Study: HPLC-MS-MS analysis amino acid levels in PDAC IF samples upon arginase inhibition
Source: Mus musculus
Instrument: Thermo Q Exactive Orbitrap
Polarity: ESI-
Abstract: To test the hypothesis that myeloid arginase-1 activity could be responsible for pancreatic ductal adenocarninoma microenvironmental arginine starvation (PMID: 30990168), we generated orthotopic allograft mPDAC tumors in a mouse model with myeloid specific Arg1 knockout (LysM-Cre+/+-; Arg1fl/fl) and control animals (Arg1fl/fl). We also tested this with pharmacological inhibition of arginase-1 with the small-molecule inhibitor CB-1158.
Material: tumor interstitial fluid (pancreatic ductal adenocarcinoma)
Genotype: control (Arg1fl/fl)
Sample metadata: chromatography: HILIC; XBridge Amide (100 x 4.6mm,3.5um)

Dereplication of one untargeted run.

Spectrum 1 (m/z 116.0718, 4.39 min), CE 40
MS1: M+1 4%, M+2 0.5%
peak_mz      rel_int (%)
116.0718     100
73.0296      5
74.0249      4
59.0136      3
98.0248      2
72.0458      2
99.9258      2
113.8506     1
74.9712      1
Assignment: Ion formula C5H10NO2-; adduct and structure open. Likely class: Carboxylic acids and derivatives.
Assigned peaks: 116.0718 C5H10NO2- (precursor); 74.0249 C2H4NO2-; 73.0296 C3H5O2-; 72.0458 C3H6NO-; 59.0136 C2H3O2-

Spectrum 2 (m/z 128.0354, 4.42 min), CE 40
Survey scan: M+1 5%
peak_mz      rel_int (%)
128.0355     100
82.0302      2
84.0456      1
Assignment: Ion formula C5H6NO3-; adduct and structure open.
Assigned peaks: 128.0355 C5H6NO3- (precursor); 84.0456 C4H6NO-; 82.0302 C4H4NO-

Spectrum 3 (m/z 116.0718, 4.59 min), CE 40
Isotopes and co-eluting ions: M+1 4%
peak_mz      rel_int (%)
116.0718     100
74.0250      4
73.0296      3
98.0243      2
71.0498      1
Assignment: Ion formula C5H10NO2-; adduct and structure open.
Assigned peaks: 116.0718 C5H10NO2- (precursor); 74.0250 C2H4NO2-; 73.0296 C3H5O2-; 71.0498 C4H7O-

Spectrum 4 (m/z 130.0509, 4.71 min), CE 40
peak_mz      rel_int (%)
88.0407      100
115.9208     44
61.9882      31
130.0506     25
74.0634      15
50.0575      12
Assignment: Ion formula C5H8NO3-; adduct and structure open.
Assigned peaks: 130.0506 C5H8NO3- (precursor); 88.0407 C3H6NO2-

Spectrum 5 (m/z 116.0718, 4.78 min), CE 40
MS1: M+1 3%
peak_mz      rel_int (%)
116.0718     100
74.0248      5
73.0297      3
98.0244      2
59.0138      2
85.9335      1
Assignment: Ion formula C5H10NO2-; adduct and structure open.
Assigned peaks: 116.0718 C5H10NO2- (precursor); 74.0248 C2H4NO2-; 73.0297 C3H5O2-; 59.0138 C2H3O2-

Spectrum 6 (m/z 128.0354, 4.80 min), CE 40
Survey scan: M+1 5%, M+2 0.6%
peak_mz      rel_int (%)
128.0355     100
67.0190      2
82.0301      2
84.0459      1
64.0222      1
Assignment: Ion formula C5H6NO3-; adduct and structure open.
Assigned peaks: 128.0355 C5H6NO3- (precursor); 84.0459 C4H6NO-; 82.0301 C4H4NO-; 67.0190 C4H3O-

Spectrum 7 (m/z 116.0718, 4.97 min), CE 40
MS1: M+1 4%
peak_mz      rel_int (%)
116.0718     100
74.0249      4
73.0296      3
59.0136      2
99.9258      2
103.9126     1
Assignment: Ion formula C5H10NO2-; adduct and structure open.
Assigned peaks: 116.0718 C5H10NO2- (precursor); 74.0249 C2H4NO2-; 73.0296 C3H5O2-; 59.0136 C2H3O2-

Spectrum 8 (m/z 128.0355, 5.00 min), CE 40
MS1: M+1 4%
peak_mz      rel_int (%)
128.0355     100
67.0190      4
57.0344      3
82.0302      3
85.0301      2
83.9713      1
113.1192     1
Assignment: Ion formula C5H6NO3-; adduct and structure open.
Assigned peaks: 128.0355 C5H6NO3- (precursor); 85.0301 C4H5O2-; 82.0302 C4H4NO-; 67.0190 C4H3O-; 57.0344 C3H5O-

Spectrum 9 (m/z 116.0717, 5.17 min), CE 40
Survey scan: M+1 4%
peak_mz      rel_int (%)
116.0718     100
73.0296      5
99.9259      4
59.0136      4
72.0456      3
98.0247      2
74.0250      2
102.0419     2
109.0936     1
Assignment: Ion formula C5H10NO2-; adduct and structure open. Likely class: Carboxylic acids and derivatives.
Assigned peaks: 116.0718 C5H10NO2- (precursor); 74.0250 C2H4NO2-; 73.0296 C3H5O2-; 72.0456 C3H6NO-; 59.0136 C2H3O2-

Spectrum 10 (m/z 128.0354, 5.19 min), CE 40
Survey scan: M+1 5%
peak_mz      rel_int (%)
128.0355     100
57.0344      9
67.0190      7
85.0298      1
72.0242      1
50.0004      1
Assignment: Ion formula C5H6NO3-; adduct and structure open.
Assigned peaks: 128.0355 C5H6NO3- (precursor); 85.0298 C4H5O2-; 67.0190 C4H3O-; 57.0344 C3H5O-

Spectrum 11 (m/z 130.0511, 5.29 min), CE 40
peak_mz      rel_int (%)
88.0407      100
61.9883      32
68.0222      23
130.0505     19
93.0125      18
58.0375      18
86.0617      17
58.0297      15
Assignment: Ion formula C5H8NO3-; adduct and structure open. Likely class: Carboxylic acids and derivatives.
Assigned peaks: 130.0505 C5H8NO3- (precursor); 88.0407 C3H6NO2-; 86.0617 C4H8NO-; 58.0297 C2H4NO-

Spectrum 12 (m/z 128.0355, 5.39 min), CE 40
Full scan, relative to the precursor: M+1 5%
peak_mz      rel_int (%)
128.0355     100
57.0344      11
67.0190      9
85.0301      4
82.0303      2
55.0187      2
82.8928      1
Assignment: Ion formula C5H6NO3-; adduct and structure open.
Assigned peaks: 128.0355 C5H6NO3- (precursor); 85.0301 C4H5O2-; 82.0303 C4H4NO-; 67.0190 C4H3O-; 57.0344 C3H5O-; 55.0187 C3H3O-

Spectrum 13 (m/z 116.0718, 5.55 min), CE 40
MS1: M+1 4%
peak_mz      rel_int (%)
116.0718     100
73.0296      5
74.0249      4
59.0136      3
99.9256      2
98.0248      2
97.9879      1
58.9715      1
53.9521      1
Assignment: Ion formula C5H10NO2-; adduct and structure open. Likely class: Carboxylic acids and derivatives.
Assigned peaks: 116.0718 C5H10NO2- (precursor); 74.0249 C2H4NO2-; 73.0296 C3H5O2-; 59.0136 C2H3O2-

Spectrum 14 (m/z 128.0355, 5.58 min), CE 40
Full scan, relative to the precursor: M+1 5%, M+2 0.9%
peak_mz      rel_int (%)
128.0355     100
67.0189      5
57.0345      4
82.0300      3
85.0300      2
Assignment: Ion formula C5H6NO3-; adduct and structure open.
Assigned peaks: 128.0355 C5H6NO3- (precursor); 85.0300 C4H5O2-; 82.0300 C4H4NO-; 67.0189 C4H3O-; 57.0345 C3H5O-

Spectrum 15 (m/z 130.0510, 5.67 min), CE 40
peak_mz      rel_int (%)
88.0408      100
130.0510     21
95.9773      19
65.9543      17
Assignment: Ion formula C5H8NO3-; adduct and structure open.
Assigned peaks: 130.0510 C5H8NO3- (precursor); 88.0408 C3H6NO2-

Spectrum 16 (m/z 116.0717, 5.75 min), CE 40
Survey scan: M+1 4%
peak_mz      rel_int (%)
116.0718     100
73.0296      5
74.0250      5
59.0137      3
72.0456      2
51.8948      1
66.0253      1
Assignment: Ion formula C5H10NO2-; adduct and structure open. Likely class: Carboxylic acids and derivatives.
Assigned peaks: 116.0718 C5H10NO2- (precursor); 74.0250 C2H4NO2-; 73.0296 C3H5O2-; 72.0456 C3H6NO-; 59.0137 C2H3O2-

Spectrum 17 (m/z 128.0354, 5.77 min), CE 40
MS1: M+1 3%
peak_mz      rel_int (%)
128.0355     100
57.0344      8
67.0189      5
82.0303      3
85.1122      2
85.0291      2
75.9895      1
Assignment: Ion formula C5H6NO3-; adduct and structure open.
Assigned peaks: 128.0355 C5H6NO3- (precursor); 85.0291 C4H5O2-; 82.0303 C4H4NO-; 67.0189 C4H3O-; 57.0344 C3H5O-

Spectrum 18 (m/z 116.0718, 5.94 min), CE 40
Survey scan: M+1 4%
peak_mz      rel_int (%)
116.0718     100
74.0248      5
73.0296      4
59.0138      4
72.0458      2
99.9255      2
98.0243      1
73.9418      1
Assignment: Ion formula C5H10NO2-; adduct and structure open. Likely class: Carboxylic acids and derivatives.
Assigned peaks: 116.0718 C5H10NO2- (precursor); 74.0248 C2H4NO2-; 73.0296 C3H5O2-; 72.0458 C3H6NO-; 59.0138 C2H3O2-

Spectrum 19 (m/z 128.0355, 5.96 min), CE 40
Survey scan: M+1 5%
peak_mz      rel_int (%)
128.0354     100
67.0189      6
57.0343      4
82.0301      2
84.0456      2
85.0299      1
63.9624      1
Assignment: Ion formula C5H6NO3-; adduct and structure open.
Assigned peaks: 128.0354 C5H6NO3- (precursor); 85.0299 C4H5O2-; 84.0456 C4H6NO-; 82.0301 C4H4NO-; 67.0189 C4H3O-; 57.0343 C3H5O-

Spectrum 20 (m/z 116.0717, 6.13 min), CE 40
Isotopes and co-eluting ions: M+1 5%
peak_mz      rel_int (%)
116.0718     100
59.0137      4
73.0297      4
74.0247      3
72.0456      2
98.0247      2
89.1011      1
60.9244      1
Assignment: Ion formula C5H10NO2-; adduct and structure open. Likely class: Carboxylic acids and derivatives.
Assigned peaks: 116.0718 C5H10NO2- (precursor); 74.0247 C2H4NO2-; 73.0297 C3H5O2-; 72.0456 C3H6NO-; 59.0137 C2H3O2-

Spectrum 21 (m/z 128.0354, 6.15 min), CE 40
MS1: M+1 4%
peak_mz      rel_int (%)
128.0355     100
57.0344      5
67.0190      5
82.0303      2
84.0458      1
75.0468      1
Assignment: Ion formula C5H6NO3-; adduct and structure open. Likely class: Carboxylic acids and derivatives.
Assigned peaks: 128.0355 C5H6NO3- (precursor); 84.0458 C4H6NO-; 82.0303 C4H4NO-; 67.0190 C4H3O-; 57.0344 C3H5O-

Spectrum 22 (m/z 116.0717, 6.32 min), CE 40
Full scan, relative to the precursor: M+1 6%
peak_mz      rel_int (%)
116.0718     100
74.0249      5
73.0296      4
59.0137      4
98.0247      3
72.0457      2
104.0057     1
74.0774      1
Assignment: Ion formula C5H10NO2-; adduct and structure open. Likely class: Carboxylic acids and derivatives.
Assigned peaks: 116.0718 C5H10NO2- (precursor); 74.0249 C2H4NO2-; 73.0296 C3H5O2-; 72.0457 C3H6NO-; 59.0137 C2H3O2-

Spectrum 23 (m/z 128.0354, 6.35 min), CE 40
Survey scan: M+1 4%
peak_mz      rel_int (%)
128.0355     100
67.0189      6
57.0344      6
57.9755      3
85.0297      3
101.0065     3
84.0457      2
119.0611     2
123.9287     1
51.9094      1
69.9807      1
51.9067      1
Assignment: Ion formula C5H6NO3-; adduct and structure open.
Assigned peaks: 128.0355 C5H6NO3- (precursor); 85.0297 C4H5O2-; 84.0457 C4H6NO-; 67.0189 C4H3O-; 57.0344 C3H5O-

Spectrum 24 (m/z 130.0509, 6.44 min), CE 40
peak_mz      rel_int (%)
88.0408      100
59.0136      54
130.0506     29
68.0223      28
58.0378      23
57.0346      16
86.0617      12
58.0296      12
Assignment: Ion formula C5H8NO3-; adduct and structure open.
Assigned peaks: 130.0506 C5H8NO3- (precursor); 88.0408 C3H6NO2-; 86.0617 C4H8NO-; 59.0136 C2H3O2-; 58.0296 C2H4NO-; 57.0346 C3H5O-

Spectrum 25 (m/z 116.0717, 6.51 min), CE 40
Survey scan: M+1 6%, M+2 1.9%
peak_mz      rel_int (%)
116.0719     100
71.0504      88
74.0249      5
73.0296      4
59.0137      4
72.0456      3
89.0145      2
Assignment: Ion formula C5H10NO2-; adduct and structure open.
Assigned peaks: 116.0719 C5H10NO2- (precursor); 74.0249 C2H4NO2-; 73.0296 C3H5O2-; 71.0504 C4H7O-; 59.0137 C2H3O2-

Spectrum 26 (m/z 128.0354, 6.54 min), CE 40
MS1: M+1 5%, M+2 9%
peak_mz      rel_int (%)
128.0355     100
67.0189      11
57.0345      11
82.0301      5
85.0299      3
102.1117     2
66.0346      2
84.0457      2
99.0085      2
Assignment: Ion formula C5H6NO3-; adduct and structure open. Likely class: Carboxylic acids and derivatives.
Assigned peaks: 128.0355 C5H6NO3- (precursor); 99.0085 C4H3O3-; 85.0299 C4H5O2-; 84.0457 C4H6NO-; 82.0301 C4H4NO-; 67.0189 C4H3O-; 66.0346 C4H4N-; 57.0345 C3H5O-

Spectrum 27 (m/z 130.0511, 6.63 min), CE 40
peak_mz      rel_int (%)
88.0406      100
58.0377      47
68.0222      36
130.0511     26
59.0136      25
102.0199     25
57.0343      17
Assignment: Ion formula C5H8NO3-; adduct and structure open.
Assigned peaks: 130.0511 C5H8NO3- (precursor); 102.0199 C3H4NO3-; 88.0406 C3H6NO2-; 59.0136 C2H3O2-; 57.0343 C3H5O-

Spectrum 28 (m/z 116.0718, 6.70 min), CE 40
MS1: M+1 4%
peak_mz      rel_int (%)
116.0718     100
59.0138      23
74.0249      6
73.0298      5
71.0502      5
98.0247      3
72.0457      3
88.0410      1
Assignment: Ion formula C5H10NO2-; adduct and structure open. Likely class: Carboxylic acids and derivatives.
Assigned peaks: 116.0718 C5H10NO2- (precursor); 88.0410 C3H6NO2-; 74.0249 C2H4NO2-; 73.0298 C3H5O2-; 72.0457 C3H6NO-; 71.0502 C4H7O-; 59.0138 C2H3O2-

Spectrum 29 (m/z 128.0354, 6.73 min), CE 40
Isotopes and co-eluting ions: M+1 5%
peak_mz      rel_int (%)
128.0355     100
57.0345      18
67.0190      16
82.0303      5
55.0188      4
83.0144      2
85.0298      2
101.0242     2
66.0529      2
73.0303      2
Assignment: Ion formula C5H6NO3-; adduct and structure open.
Assigned peaks: 128.0355 C5H6NO3- (precursor); 101.0242 C4H5O3-; 85.0298 C4H5O2-; 83.0144 C4H3O2-; 82.0303 C4H4NO-; 73.0303 C3H5O2-; 67.0190 C4H3O-; 57.0345 C3H5O-; 55.0188 C3H3O-
